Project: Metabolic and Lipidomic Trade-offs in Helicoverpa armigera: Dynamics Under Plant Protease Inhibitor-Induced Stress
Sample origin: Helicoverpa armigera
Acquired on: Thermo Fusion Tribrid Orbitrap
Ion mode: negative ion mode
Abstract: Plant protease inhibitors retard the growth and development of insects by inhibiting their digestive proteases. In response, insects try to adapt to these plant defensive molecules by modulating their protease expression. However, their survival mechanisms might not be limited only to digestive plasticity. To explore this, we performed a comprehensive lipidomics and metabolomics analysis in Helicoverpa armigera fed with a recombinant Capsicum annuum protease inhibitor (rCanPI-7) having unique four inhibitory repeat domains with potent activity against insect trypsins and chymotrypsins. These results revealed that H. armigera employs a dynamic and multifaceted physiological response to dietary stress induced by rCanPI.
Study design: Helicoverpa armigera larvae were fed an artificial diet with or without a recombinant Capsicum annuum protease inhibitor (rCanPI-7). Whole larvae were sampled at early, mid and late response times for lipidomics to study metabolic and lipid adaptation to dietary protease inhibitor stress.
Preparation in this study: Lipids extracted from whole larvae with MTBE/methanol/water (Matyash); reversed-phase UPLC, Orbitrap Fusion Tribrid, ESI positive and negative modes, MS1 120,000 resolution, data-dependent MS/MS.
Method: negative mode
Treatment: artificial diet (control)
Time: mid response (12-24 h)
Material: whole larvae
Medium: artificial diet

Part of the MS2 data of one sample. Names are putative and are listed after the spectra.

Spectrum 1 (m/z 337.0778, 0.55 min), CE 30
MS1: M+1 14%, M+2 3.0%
strong (>30%): 174.0171 [C6H6O6-•] 277.0569 [C10H13O9- loss of C2H4O2] 337.0778 [precursor]
medium (5-30%): 85.0290 [C4H5O2-] 99.0085 [C4H3O3-] 101.0241 [C4H5O3-] 113.0241 [C5H5O3-] 113.9955 [C4H2O4-•] 115.0034 [C4H3O4-] 126.9051 127.0035 [C5H3O4-] 129.0192 [C5H5O4-] 137.0239 [C7H5O3-] 148.8109 148.8183 148.8260 148.8346 148.8428 148.8505 148.8585 157.0141 [C6H5O5-] 187.8452 214.1334 237.8640
weak (<5%): 111.0085 [C5H3O3-] 148.8666 148.8740 150.8818 173.0089 [C6H5O6-] 238.1576 320.6914
Spectrum 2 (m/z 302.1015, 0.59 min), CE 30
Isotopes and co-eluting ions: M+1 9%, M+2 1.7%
strong (>30%): 168.0432 [C4H11NO4P-] 242.0801 [C7H17NO6P- loss of C2H4O2]
medium (5-30%): 152.9958 [C3H6O5P-]
weak (<5%): 78.9589 [O3P-] 112.9856 171.0064 [C3H8O6P-]
Spectrum 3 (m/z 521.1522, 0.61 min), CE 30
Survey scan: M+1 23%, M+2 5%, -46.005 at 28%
strong (>30%): 151.0400 [C8H7O3-]
medium (5-30%): 89.0243 [C3H5O3-] 101.0244 [C4H5O3-] 161.0457 [C6H9O5-] 180.0668 323.0988 [C12H19O10-]
weak (<5%): 113.0244 [C5H5O3-] 119.0347 125.0244 143.0350 148.8250 148.8359 179.0564 218.0229 221.0673
Spectrum 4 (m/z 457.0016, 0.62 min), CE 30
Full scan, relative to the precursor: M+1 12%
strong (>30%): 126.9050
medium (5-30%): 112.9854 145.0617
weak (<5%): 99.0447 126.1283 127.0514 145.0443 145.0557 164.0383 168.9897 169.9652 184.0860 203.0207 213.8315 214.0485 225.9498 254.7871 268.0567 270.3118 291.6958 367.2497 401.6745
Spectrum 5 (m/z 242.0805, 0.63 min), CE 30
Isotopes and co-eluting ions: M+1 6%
strong (>30%): 78.9589 [O3P-] 152.9958 [C3H6O5P- loss of C4H11NO] 168.0431 [C4H11NO4P- loss of C3H6O2]
medium (5-30%): 109.0407 171.0062 [C3H8O6P- loss of C4H9N] 242.0800 [precursor]
weak (<5%): 81.0457 89.0242 96.9695 114.0557 124.0765 127.0512 155.1189 158.0824
Spectrum 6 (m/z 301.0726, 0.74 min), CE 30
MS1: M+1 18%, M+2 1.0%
strong (>30%): 301.0719 [precursor]
medium (5-30%): 211.0402 [C13H7O3- loss of C3H6O3] 241.0508 [C14H9O4- loss of C2H4O2] 242.0586 [C14H10O4-•] 269.0458 [C15H9O5- loss of CH4O] 283.0614 [C16H11O5- loss of H2O]
weak (<5%): 224.0480 [C14H8O3-•] 225.0558 [C14H9O3- loss of C2H4O3] 239.0718 253.0510 255.0666 [C15H11O4- loss of CH2O2] 281.0457
Spectrum 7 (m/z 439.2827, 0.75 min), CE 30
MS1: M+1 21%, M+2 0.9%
strong (>30%): 127.0512 [C5H7N2O2-] 145.0618 [C5H9N2O3-] 439.2814 [precursor]
medium (5-30%): 89.0240 [C3H5O3-] 128.0354 [C5H6NO3-] 289.2284 [C18H29N2O-] 315.2440 [C20H31N2O-] 421.2705 [C23H37N2O5- loss of H2O]
weak (<5%): 76.1097 101.0717 109.0404 [C5H5N2O-] 110.1164 167.0829 237.1608 [C13H21N2O2-] 247.0829 324.2687 333.2542 [C20H33N2O2-] 341.2580 341.8279 372.9053 392.4598
Spectrum 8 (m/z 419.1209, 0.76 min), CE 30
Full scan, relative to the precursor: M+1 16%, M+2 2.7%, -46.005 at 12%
strong (>30%): 105.0193 [C3H5O4-]
medium (5-30%): 104.0352
weak (<5%): 167.0351
Spectrum 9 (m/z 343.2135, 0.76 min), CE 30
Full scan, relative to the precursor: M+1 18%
strong (>30%): 343.2126 [precursor]
medium (5-30%): 89.0241 [C3H5O3-] 101.0243 [C4H5O3-] 123.0815 [C8H11O-] 163.0612 [C6H11O5-] 171.1026 [C9H15O3-] 197.1179 [C11H17O3-] 201.1129 [C10H17O4-] 209.1181 [C12H17O3-] 211.1337 [C12H19O3-] 229.1443 [C12H21O4-] 289.1801 [C18H25O3- loss of 3 H2O] 297.1337 297.2441 325.2020 [C18H29O5- loss of H2O]
weak (<5%): 89.0354 95.0502 [C6H7O-] 113.0604 [C6H9O2-] 122.0246 132.0412 181.0507 [C9H9O4-] 199.1339 [C11H19O3-] 283.2437 307.1911 [C18H27O4- loss of 2 H2O]
Spectrum 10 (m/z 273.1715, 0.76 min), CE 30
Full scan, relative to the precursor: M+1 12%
strong (>30%): 85.0292 [C4H5O2-] 99.0448 [C5H7O2-] 99.0810 [C6H11O-] 101.0606 [C5H9O2-] 105.0191 [C3H5O4-] 111.0812 [C7H11O-] 129.0921 [C7H13O2-] 155.0710 [C8H11O3-] 187.1341 [C10H19O3- loss of C4H6O2] 211.1705 [C13H23O2- loss of CH2O3] 255.1599 [C14H23O4- loss of H2O] 273.1714 [precursor]
medium (5-30%): 77.0544 89.0242 [C3H5O3-] 97.0058 97.0657 [C6H9O-] 102.0458 113.0970 [C7H13O-] 115.0399 [C5H7O3-] 127.1127 [C8H15O-] 139.1125 [C9H15O-] 145.0504 [C6H9O4-] 145.0614 155.1076 [C9H15O2-] 157.1236 [C9H17O2-] 193.1595 [C13H21O- loss of CH4O4]
Spectrum 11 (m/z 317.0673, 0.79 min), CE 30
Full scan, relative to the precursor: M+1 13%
strong (>30%): 151.0400 [C8H7O3-] 317.0666 [precursor]
medium (5-30%): 133.0140 [C4H5O5-] 257.0455 [C14H9O5- loss of C2H4O2] 258.0535 [C14H10O5-•] 285.0412 [C15H9O6- loss of CH4O] 299.0563 [C16H11O6- loss of H2O]
weak (<5%): 128.8256 205.2326 230.2937
Spectrum 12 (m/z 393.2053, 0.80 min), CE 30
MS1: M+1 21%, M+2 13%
strong (>30%): 78.9590 [O3P-]
medium (5-30%): 96.9695 [H2O4P-] 393.2053 [precursor]
weak (<5%): 185.1181 [C10H17O3-] 333.0774 375.0880
Spectrum 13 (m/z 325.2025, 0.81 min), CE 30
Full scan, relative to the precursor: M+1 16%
strong (>30%): 145.0618 183.1028 [C10H15O3-] 289.1811 [C18H25O3- loss of 2 H2O] 307.1917 [C18H27O4- loss of H2O] 325.2032 [precursor]
medium (5-30%): 89.0244 [C3H5O3-] 104.0354 106.9133 123.0818 [C8H11O-] 125.0973 [C8H13O-] 137.0970 [C9H13O-] 151.1132 [C10H15O-] 153.0923 [C9H13O2-] 171.1028 [C9H15O3-] 185.1190 [C10H17O3-] 195.1032 [C11H15O3-] 197.1187 [C11H17O3-] 209.1190 [C12H17O3-] 211.1342 [C12H19O3-] 245.1926 251.1657 [C15H23O3- loss of C3H6O2] 263.1654 [C16H23O3- loss of C2H6O2] 281.3363
weak (<5%): 86.0080
Spectrum 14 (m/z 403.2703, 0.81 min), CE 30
strong (>30%): 89.0243 [C3H5O3-]
medium (5-30%): 329.2334 [C18H33O5- loss of C3H6O2] 403.2700 [precursor]
weak (<5%): 157.1231 171.1025 [C9H15O3-] 211.1341 229.1447 303.1816 311.2228
Spectrum 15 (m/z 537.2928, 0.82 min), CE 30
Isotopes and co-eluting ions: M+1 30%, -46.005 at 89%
strong (>30%): 148.8343 329.2334 [C18H33O5-]
medium (5-30%): 148.8085 148.8167 148.8251 148.8428 148.8512 148.8600 151.9403 152.9958 195.8325 233.1340 [C18H17-] 254.1380 316.0555 378.0251
Spectrum 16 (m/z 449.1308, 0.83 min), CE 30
strong (>30%): 135.0298 [C4H7O5-]
medium (5-30%): 75.0085 [C2H3O3-] 112.9854 311.2218 329.2340
weak (<5%): 78.9587 82.0775 85.8737 89.0241 [C3H5O3-] 106.0340 145.0614 268.9947 377.0479
Spectrum 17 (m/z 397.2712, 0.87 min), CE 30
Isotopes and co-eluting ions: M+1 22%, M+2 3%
strong (>30%): 127.0513 [C5H7N2O2-] 145.0618 [C5H9N2O3-] 233.1158 329.2332 [C18H33O5- loss of C3H4N2] 335.2713 [C20H35N2O2- loss of CH2O3] 397.2705 [precursor]
medium (5-30%): 128.0348 [C5H6NO3-] 139.1123 [C9H15O-] 164.8344 167.0349 [C8H7O4-] 171.1024 [C9H15O3-] 193.0846 211.1337 [C12H19O3-] 229.1442 [C12H21O4-] 249.1110 251.1268 351.2163 [C20H31O5- loss of CH6N2] 379.2594 [C21H35N2O4- loss of H2O]
weak (<5%): 103.9064 129.1237 144.9242 156.9915 161.0658 292.3553
Spectrum 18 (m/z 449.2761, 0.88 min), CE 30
strong (>30%): 135.0299 [C4H7O5-] 329.2338 [C18H33O5-]
medium (5-30%): 112.9853 137.0242 [C7H5O3-] 148.8165 148.8245 148.8337 148.8427 148.8509 311.2228 [C18H31O4-] 372.9736
weak (<5%): 78.0787 148.8076 148.8599 154.0620 261.9900

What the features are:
1 (337.0778): Ion formula C12H17O11-; adduct and structure open.
2 (302.1015): Ion formula C9H21NO8P-; adduct and structure open.
Structure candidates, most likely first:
- Glycero-3-phosphocholine, C[N+](C)(C)CCOP(=O)([O-])OCC(O)CO as [M+HCOO]- (28%)
- CN(C)CCOP(=O)(O)OCC(O)CO as [M+CH3COO]- (9%)
- beta-glycerylphosphocholine, C[N+](C)(C)CCOP(=O)([O-])OC(CO)CO as [M+HCOO]- (5%)
- other (58%)
3 (521.1522): Ion formula C21H29O15-; adduct and structure open.
4 (457.0016): Not annotated.
5 (242.0805): Ion formula C7H17NO6P-; adduct and structure open.
6 (301.0726): Ion formula C16H13O6-; adduct and structure open.
7 (439.2827): Ion C23H39N2O6-, likely [M-H]- of C23H40N2O6; structure open. Likely class: Carboxylic acids and derivatives.
8 (419.1209): Ion formula C17H23O12-; adduct and structure open. Another ion of the same compound would help confirm this.
9 (343.2135): Ion formula C18H31O6-; adduct and structure open.
10 (273.1715): Ion C14H25O5-, likely [M-H]- of C14H26O5; structure open.
11 (317.0673): Ion formula C16H13O7-; adduct and structure open.
12 (393.2053): Ion C18H34O7P-, likely [M-H]- of C18H35O7P; structure open.
13 (325.2025): Ion formula C18H29O5-; adduct and structure open.
14 (403.2703): Ion C21H39O7-, likely [M-H]- of C21H40O7; structure open. Likely class: Fatty Acyls.
Structure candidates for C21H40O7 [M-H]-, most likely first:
- CCCCCC(OCC(O)CO)C1CC(O)C(CCCCCCCC(=O)O)O1 (13%)
- CCCCCC1OC(C(O)CCCCCCCC(=O)O)CC1OCC(O)CO (7%)
- CCCCCC1OC(C(CCCCCCCC(=O)O)OCC(O)CO)CC1O (7%)
- CCCCCC(O)C1CC(OCC(O)CO)C(CCCCCCCC(=O)O)O1 (7%)
- other (66%)
15 (537.2928): Ion formula C25H45O12-; adduct and structure open. Another ion of the same compound would help confirm this.
16 (449.1308): Ion formula C18H25O13-; adduct and structure open. Another ion of the same compound would help confirm this.
17 (397.2712): Ion C21H37N2O5-, likely [M-H]- of C21H38N2O5; structure open. Likely class: Carboxylic acids and derivatives.
Structure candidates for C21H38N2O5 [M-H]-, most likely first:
- CCCCCCCCC(=O)CCCCCCC(=O)NC(CCC(N)=O)C(=O)O (in silico) (4%)
- CCCCCCCC(=O)CCCCCCCC(=O)NC(CCC(N)=O)C(=O)O (in silico) (3%)
- CCCCCCC(=O)CCCCCCCCC(=O)NC(CCC(N)=O)C(=O)O (in silico) (3%)
- CCCCCC(=O)CCCCCCCCCC(=O)NC(CCC(N)=O)C(=O)O (in silico) (3%)
- other (87%)
18 (449.2761): Ion formula C22H41O9-; adduct and structure open. Another ion of the same compound would help confirm this.
